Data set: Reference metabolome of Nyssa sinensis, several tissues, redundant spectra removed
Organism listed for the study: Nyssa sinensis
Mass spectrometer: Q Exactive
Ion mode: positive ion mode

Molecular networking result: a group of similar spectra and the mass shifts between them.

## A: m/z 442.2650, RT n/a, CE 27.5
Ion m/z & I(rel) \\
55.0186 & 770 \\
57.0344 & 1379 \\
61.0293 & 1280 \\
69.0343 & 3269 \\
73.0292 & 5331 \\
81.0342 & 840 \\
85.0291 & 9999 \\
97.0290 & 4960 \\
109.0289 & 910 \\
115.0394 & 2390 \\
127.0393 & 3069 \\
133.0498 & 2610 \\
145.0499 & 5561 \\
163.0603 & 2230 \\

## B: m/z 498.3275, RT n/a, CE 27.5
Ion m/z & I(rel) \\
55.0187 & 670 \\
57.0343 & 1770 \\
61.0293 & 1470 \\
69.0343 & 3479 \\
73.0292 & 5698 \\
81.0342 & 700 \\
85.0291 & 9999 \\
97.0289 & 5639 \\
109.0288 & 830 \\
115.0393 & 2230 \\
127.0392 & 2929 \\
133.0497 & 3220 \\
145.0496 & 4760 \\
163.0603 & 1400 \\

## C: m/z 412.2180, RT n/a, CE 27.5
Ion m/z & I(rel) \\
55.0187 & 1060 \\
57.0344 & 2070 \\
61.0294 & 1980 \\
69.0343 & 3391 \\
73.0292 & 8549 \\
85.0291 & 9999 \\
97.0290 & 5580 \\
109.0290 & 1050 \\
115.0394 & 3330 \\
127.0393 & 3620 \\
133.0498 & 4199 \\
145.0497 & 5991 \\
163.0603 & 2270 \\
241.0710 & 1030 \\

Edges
B = A +C4H8 (56.0625)
A = C +C2H6 (30.0470)

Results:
A: Neutral formula C19H36O10 ([M+NH4]+); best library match 2-octoxy-6-[[(2S,3R,4S,5R)-3,4,5-trihydroxyoxan-2-yl]oxymethyl]oxane-3,4,5-triol, SMILES CCCCCCCCOC1OC(COC2OCC(O)C(O)C2O)C(O)C(O)C1O. A positional isomer or stereoisomer could give the same spectrum.
B: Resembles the [M+NH4]+ spectrum of 2-octoxy-6-[[(2S,3R,4S,5R)-3,4,5-trihydroxyoxan-2-yl]oxymethyl]oxane-3,4,5-triol (CCCCCCCCOC1OC(COC2OCC(O)C(O)C2O)C(O)C(O)C1O, m/z 442.2647); the precursor differs by +C4H8. So [M+NH4]+ of C23H44O10. Treat the relationship as a lead only.
C: 3-Hexenylvicianoside, C17H30O10, [M+NH4]+, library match (level 2). SMILES CCC=CCCOC1OC(COC2OCC(O)C(O)C2O)C(O)C(O)C1O Isomers are not excluded. Belongs to Lipids and lipid-like molecules / Fatty Acyls.
